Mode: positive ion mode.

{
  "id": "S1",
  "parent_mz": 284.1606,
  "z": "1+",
  "ions": [[98.0602,5,"C5H8NO+ loss of C8H14N2O3"],[103.0389,3],[115.0389,3],[126.0551,7,"C6H8NO2+ loss of C7H14N2O2"],[127.0391,34,"C6H7O3+ loss of C7H15N3O"],[139.0393,1],[167.0343,2],[167.1185,2],[185.0446,3],[187.1080,100,"C8H15N2O3+ loss of C5H7NO"],[195.1130,3],[199.0604,3],[235.0810,4],[284.1606,42,"precursor"]]
}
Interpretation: Likely formula C13H21N3O4 ([M+H]+, ion C13H22N3O4+). Observed at 73 s.
Ranked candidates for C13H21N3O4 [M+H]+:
- Pro-Pro-Ala, CC(NC(=O)C1CCCN1C(=O)C1CCCN1)C(=O)O: 0.48
- not listed: 0.52

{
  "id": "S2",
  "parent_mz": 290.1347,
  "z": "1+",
  "ions": [[86.0601,8,"C4H8NO+"],[88.0394,7,"C3H6NO2+"],[90.0549,12,"C3H8NO2+"],[99.0555,2],[102.0550,37,"C4H8NO2+ loss of C7H12N2O4"],[113.0712,3],[114.0551,5,"C5H8NO2+ loss of C6H12N2O4"],[128.0707,28,"C6H10NO2+ loss of C5H10N2O4"],[141.0659,41,"C6H9N2O2+ loss of C5H11NO4"],[144.0657,4,"C6H10NO3+ loss of C5H10N2O3"],[156.0656,9,"C7H10NO3+ loss of C4H10N2O3"],[159.0769,13,"C6H11N2O3+ loss of C5H9NO3"],[161.0923,9,"C6H13N2O3+ loss of C5H7NO3"],[173.0922,100,"C7H13N2O3+ loss of C4H7NO3"],[199.0725,4,"C8H11N2O4+ loss of C3H9NO2"],[201.0872,32,"C8H13N2O4+ loss of C3H7NO2"],[219.0979,30,"C8H15N2O5+ loss of C3H5NO"],[290.1378,7,"precursor"]]
}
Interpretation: Likely formula C11H19N3O6 ([M+H]+, ion C11H20N3O6+). Observed at 57 s.

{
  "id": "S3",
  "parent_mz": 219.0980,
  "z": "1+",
  "ions": [[88.0395,21,"C3H6NO2+ loss of C5H9NO3"],[90.0551,43,"C3H8NO2+ loss of C5H7NO3"],[102.0551,100,"C4H8NO2+ loss of C4H7NO3"],[104.0707,6,"C4H10NO2+ loss of C4H5NO3"],[110.0238,26,"C5H4NO2+ loss of C3H11NO3"],[136.9218,9],[145.0606,7,"C5H9N2O3+ loss of C3H6O2"],[154.9322,22],[159.0766,28,"C6H11N2O3+ loss of C2H4O2"],[170.0451,19,"C7H8NO4+ loss of CH7NO"],[172.9429,95],[173.0934,7,"C7H13N2O3+ loss of CH2O2"],[187.0714,13,"C7H11N2O4+ loss of CH4O"],[190.9534,74],[195.9588,19],[201.0885,8,"C8H13N2O4+ loss of H2O"],[213.9698,10],[219.0978,20,"precursor"]]
}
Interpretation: Likely formula C8H14N2O5 ([M+H]+, ion C8H15N2O5+). Likely class: Carboxylic acids and derivatives. Observed at 53 s.

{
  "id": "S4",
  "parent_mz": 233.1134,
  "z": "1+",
  "ions": [[88.0394,16,"C3H6NO2+ loss of C6H11NO3"],[90.0551,7,"C3H8NO2+ loss of C6H9NO3"],[98.0600,9,"C5H8NO+ loss of C4H9NO4"],[99.0553,4,"C4H7N2O+ loss of C5H10O4"],[102.0551,100,"C4H8NO2+ loss of C5H9NO3"],[104.0707,54,"C4H10NO2+ loss of C5H7NO3"],[124.0395,20,"C6H6NO2+ loss of C3H11NO3"],[128.0707,7,"C6H10NO2+ loss of C3H7NO3"],[141.0657,8,"C6H9N2O2+ loss of C3H8O3"],[159.0766,7,"C6H11N2O3+ loss of C3H6O2"],[162.0763,31,"C6H12NO4+ loss of C3H5NO"],[173.0923,35,"C7H13N2O3+ loss of C2H4O2"],[184.0606,12,"C8H10NO4+ loss of CH7NO"],[194.9406,11],[201.0873,14,"C8H13N2O4+ loss of CH4O"],[212.9513,7],[215.1035,13,"C9H15N2O4+ loss of H2O"],[233.1133,13,"precursor"]]
}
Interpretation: Likely formula C9H16N2O5 ([M+H]+, ion C9H17N2O5+). Likely class: Carboxylic acids and derivatives. Observed at 68 s.

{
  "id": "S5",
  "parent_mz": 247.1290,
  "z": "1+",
  "ions": [[84.0446,38,"C4H6NO+ loss of C6H13NO4"],[98.0602,64,"C5H8NO+ loss of C5H11NO4"],[104.0708,40,"C4H10NO2+ loss of C6H9NO3"],[116.0708,31,"C5H10NO2+ loss of C5H9NO3"],[144.0656,29,"C6H10NO3+ loss of C4H9NO2"],[155.0817,23,"C7H11N2O2+ loss of C3H8O3"],[158.0815,7,"C7H12NO3+ loss of C3H7NO2"],[159.0653,5,"C7H11O4+ loss of C3H8N2O"],[169.0974,34,"C8H13N2O2+ loss of C2H6O3"],[173.0957,2],[176.0920,56,"C7H14NO4+ loss of C3H5NO"],[183.0766,10,"C8H11N2O3+ loss of C2H8O2"],[187.1097,7],[197.0929,6,"C9H13N2O3+ loss of CH6O2"],[198.0766,2],[215.1031,22,"C9H15N2O4+ loss of CH4O"],[229.1188,100,"C10H17N2O4+ loss of H2O"],[247.1297,8,"precursor"]]
}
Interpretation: Likely formula C10H18N2O5 ([M+H]+, ion C10H19N2O5+). Likely class: Carboxylic acids and derivatives. Observed at 108 s.

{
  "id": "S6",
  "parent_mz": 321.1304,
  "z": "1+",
  "ions": [[86.0602,11,"C4H8NO+"],[88.0395,7,"C3H6NO2+"],[100.0759,3],[102.0551,15,"C4H8NO2+"],[114.0551,9,"C5H8NO2+"],[116.0706,2],[128.0707,12,"C6H10NO2+ loss of C6H11NO6"],[132.0658,5,"C5H10NO3+ loss of C7H11NO5"],[146.0813,32,"C6H12NO3+ loss of C6H9NO5"],[160.0606,7,"C6H10NO4+ loss of C6H11NO4"],[174.0763,100,"C7H12NO4+ loss of C5H9NO4"],[188.0919,7,"C8H14NO4+ loss of C4H7NO4"],[275.1244,2],[303.1584,1],[321.1299,8,"precursor"]]
}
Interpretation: Likely formula C12H20N2O8 ([M+H]+, ion C12H21N2O8+). Likely class: Carboxylic acids and derivatives. Observed at 41 s.
Ranked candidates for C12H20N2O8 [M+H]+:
- COC(=O)CN(CCN(CC(=O)O)CC(=O)OC)CC(=O)O: 0.15
- CC(C(=O)O)N(CCN(CC(=O)O)C(C)C(=O)O)CC(=O)O: 0.07
- O=C(O)CCN(CCN(CCC(=O)O)CC(=O)O)CC(=O)O: 0.04
- not listed: 0.74

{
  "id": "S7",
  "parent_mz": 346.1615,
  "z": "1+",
  "ions": [[84.0446,27,"C4H6NO+"],[86.0604,1],[98.0601,5,"C5H8NO+"],[102.0550,7,"C4H8NO2+"],[116.0705,7,"C5H10NO2+"],[140.0712,2],[144.0657,90,"C6H10NO3+"],[168.0658,24,"C8H10NO3+ loss of C6H14N2O4"],[184.0609,13,"C8H10NO4+ loss of C6H14N2O3"],[203.1021,2],[211.1080,5,"C10H15N2O3+ loss of C4H9NO4"],[227.1039,10,"C10H15N2O4+ loss of C4H9NO3"],[228.0873,13,"C10H14NO5+ loss of C4H10N2O2"],[239.1033,3],[245.1134,100,"C10H17N2O5+ loss of C4H7NO2"],[314.1336,2],[328.1510,13,"C14H22N3O6+ loss of H2O"],[346.1617,55,"precursor"]]
}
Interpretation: Tentative composition C14H24N3O7+. Observed at 64 s.

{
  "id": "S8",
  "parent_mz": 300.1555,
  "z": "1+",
  "ions": [[86.0602,37,"C4H8NO+"],[114.0551,4,"C5H8NO2+ loss of C8H14N2O3"],[142.0502,5,"C6H8NO3+ loss of C7H14N2O2"],[155.0341,6,"C7H7O4+ loss of C6H15N3O"],[173.0450,1],[203.1029,100,"C8H15N2O4+ loss of C5H7NO"],[211.1076,3],[300.1554,36,"precursor"]]
}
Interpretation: Likely formula C13H21N3O5 ([M+H]+, ion C13H22N3O5+). Likely class: Carboxylic acids and derivatives. Observed at 53 s.
Ranked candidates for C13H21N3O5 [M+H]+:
- CC(NC(=O)C1CC(O)CN1C(=O)C1CCCN1)C(=O)O (in silico): 0.21
- not listed: 0.79

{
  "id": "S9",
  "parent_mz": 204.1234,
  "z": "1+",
  "ions": [[83.0493,4],[84.0445,10,"C4H6NO+ loss of C5H12O3"],[86.0601,1],[97.0287,2],[98.0601,1],[100.0759,1],[104.0707,100,"C4H10NO2+ loss of C5H8O2"],[122.0815,2],[126.0551,14,"C6H8NO2+ loss of C3H10O2"],[138.0552,9,"C7H8NO2+ loss of C2H10O2"],[144.0655,4],[168.0661,1],[186.1125,4],[204.1233,56,"precursor"]]
}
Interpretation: Ion formula C9H18NO4+; adduct and structure open. Observed at 54 s.

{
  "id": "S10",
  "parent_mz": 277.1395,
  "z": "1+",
  "ions": [[84.0446,23,"C4H6NO+ loss of C7H15NO5"],[88.0395,4],[102.0551,6,"C4H8NO2+ loss of C7H13NO4"],[116.0708,15,"C5H10NO2+ loss of C6H11NO4"],[134.0813,100,"C5H12NO3+ loss of C6H9NO3"],[140.0708,2],[144.0657,11,"C6H10NO3+ loss of C5H11NO3"],[168.0656,1],[199.1077,2],[200.0918,3],[242.1026,1],[259.1290,9,"C11H19N2O5+ loss of H2O"],[260.1129,6,"C11H18NO6+ loss of NH3"],[277.1404,5,"precursor"]]
}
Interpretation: Likely formula C11H20N2O6 ([M+H]+, ion C11H21N2O6+). Likely class: Carboxylic acids and derivatives. Observed at 54 s.

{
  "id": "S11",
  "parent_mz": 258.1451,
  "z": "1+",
  "ions": [[84.0445,4,"C4H6NO+ loss of C7H14N2O3"],[90.0550,4],[141.1023,100,"C7H13N2O+ loss of C4H7NO3"],[142.9385,3],[144.0657,26,"C6H10NO3+ loss of C5H10N2O"],[161.0922,58,"C6H13N2O3+ loss of C5H7NO"],[169.0974,75,"C8H13N2O2+ loss of C3H7NO2"],[194.1624,2],[222.1570,2],[226.1799,2],[241.1190,6,"C11H17N2O4+ loss of NH3"],[258.1451,49,"precursor"]]
}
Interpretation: Likely formula C11H19N3O4 ([M+H]+, ion C11H20N3O4+). Observed at 54 s.

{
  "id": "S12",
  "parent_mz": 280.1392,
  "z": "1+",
  "ions": [[86.0586,2],[88.0379,3],[99.0424,3],[102.0533,5],[104.0690,9],[117.0530,4],[132.0657,21,"C5H10NO3+ loss of C6H12O4"],[158.0810,4,"C7H12NO3+ loss of C4H10O4"],[160.0607,11,"C6H10NO4+ loss of C5H12O3"],[174.0765,6,"C7H12NO4+ loss of C4H10O3"],[188.0923,3],[192.0868,23,"C7H14NO5+ loss of C4H8O2"],[202.1065,2],[212.0919,3],[220.1183,8,"C9H18NO5+ loss of C2H4O2"],[230.1027,12,"C10H16NO5+ loss of CH6O2"],[248.1131,100,"C10H18NO6+ loss of CH4O"],[280.1398,40,"precursor"]]
}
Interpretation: Likely formula C11H21NO7 ([M+H]+, ion C11H22NO7+). Observed at 61 s.

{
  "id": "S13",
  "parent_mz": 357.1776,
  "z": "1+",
  "ions": [[86.0602,12,"C4H8NO+"],[127.0868,100,"C6H11N2O+"],[155.0818,57,"C7H11N2O2+"],[203.1029,24,"C8H15N2O4+ loss of C7H10N2O2"],[209.0934,1],[268.1288,4],[300.1556,3],[357.1818,8]]
}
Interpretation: Likely formula C15H24N4O6 ([M+H]+, ion C15H25N4O6+). Observed at 58 s.

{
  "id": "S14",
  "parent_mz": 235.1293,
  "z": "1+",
  "ions": [[88.0395,2],[102.0550,5,"C4H8NO2+ loss of C5H11NO3"],[113.9639,2],[116.0708,10,"C5H10NO2+ loss of C4H9NO3"],[118.1228,2],[134.0813,100,"C5H12NO3+ loss of C4H7NO2"],[144.0657,2],[185.0923,13,"C8H13N2O3+ loss of CH6O2"],[199.1082,1],[203.1028,4],[217.1187,13,"C9H17N2O4+ loss of H2O"],[235.1301,13,"precursor"]]
}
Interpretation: Ion formula C9H19N2O5+; adduct and structure open. Likely class: Carboxylic acids and derivatives. Observed at 51 s.

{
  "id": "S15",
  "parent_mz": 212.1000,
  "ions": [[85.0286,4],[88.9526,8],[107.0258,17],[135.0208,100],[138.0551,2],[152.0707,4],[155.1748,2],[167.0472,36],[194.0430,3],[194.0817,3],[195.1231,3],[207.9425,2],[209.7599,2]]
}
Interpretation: Unknown. Observed at 67 s.

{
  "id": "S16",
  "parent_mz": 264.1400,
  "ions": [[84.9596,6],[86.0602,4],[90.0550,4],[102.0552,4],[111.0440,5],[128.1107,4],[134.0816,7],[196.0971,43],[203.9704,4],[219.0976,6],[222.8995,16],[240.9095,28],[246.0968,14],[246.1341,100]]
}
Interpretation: Unassigned. Observed at 54 s.

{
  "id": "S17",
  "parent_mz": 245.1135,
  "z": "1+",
  "ions": [[84.0446,56,"C4H6NO+ loss of C6H11NO4"],[102.0551,10,"C4H8NO2+ loss of C6H9NO3"],[116.0707,10,"C5H10NO2+ loss of C5H7NO3"],[140.0709,2],[144.0657,100,"C6H10NO3+ loss of C4H7NO2"],[168.0657,19,"C8H10NO3+ loss of C2H7NO2"],[185.0930,2],[227.1032,3],[228.0870,14,"C10H14NO5+ loss of NH3"],[245.1137,25,"precursor"]]
}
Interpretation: Ion formula C10H17N2O5+; adduct and structure open. Likely class: Carboxylic acids and derivatives. Observed at 52 s.

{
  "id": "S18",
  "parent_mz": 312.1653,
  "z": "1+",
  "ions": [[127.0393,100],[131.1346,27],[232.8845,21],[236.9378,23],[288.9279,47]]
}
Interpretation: No confident match or formula. Observed at 71 s.

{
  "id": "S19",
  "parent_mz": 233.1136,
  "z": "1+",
  "ions": [[84.0446,41,"C4H6NO+ loss of C5H11NO4"],[84.9601,5],[96.0444,11,"C5H6NO+ loss of C4H11NO4"],[116.0707,38,"C5H10NO2+ loss of C4H7NO3"],[124.0395,15,"C6H6NO2+ loss of C3H11NO3"],[128.0710,4,"C6H10NO2+ loss of C3H7NO3"],[141.0660,47,"C6H9N2O2+ loss of C3H8O3"],[144.0658,100,"C6H10NO3+ loss of C3H7NO2"],[158.0815,17,"C7H12NO3+ loss of C2H5NO2"],[158.9278,4],[159.0659,9,"C7H11O4+ loss of C2H6N2O"],[173.0924,28,"C7H13N2O3+ loss of C2H4O2"],[176.0920,55,"C7H14NO4+ loss of C2H3NO"],[176.9389,4],[184.0607,70,"C8H10NO4+ loss of CH7NO"],[201.0872,16,"C8H13N2O4+ loss of CH4O"],[204.9334,4],[233.1139,11,"precursor"]]
}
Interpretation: Likely formula C9H16N2O5 ([M+H]+, ion C9H17N2O5+). Likely class: Carboxylic acids and derivatives. Observed at 90 s.

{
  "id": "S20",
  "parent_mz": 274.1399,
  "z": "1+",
  "ions": [[86.0602,19,"C4H8NO+ loss of C7H12N2O4"],[120.0658,6,"C4H10NO3+ loss of C7H10N2O2"],[127.0867,100,"C6H11N2O+ loss of C5H9NO4"],[143.0822,6,"C6H11N2O2+ loss of C5H9NO3"],[146.0813,6,"C6H12NO3+ loss of C5H8N2O2"],[155.0816,43,"C7H11N2O2+ loss of C4H9NO3"],[157.0974,34,"C7H13N2O2+ loss of C4H7NO3"],[161.0921,4,"C6H13N2O3+ loss of C5H7NO2"],[171.0763,6,"C7H11N2O3+ loss of C4H9NO2"],[185.0922,24,"C8H13N2O3+ loss of C3H7NO2"],[187.0720,15,"C7H11N2O4+ loss of C4H9NO"],[187.1080,49,"C8H15N2O3+ loss of C3H5NO2"],[193.1592,7],[217.1189,11,"C9H17N2O4+ loss of C2H3NO"],[232.9279,10],[256.1294,20,"C11H18N3O4+ loss of H2O"],[257.1749,4],[274.1396,20,"precursor"]]
}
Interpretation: Likely formula C11H19N3O5 ([M+H]+, ion C11H20N3O5+). Observed at 55 s.

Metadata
Source given for the study: environmental samples
Instrument: Q Exactive
Sample: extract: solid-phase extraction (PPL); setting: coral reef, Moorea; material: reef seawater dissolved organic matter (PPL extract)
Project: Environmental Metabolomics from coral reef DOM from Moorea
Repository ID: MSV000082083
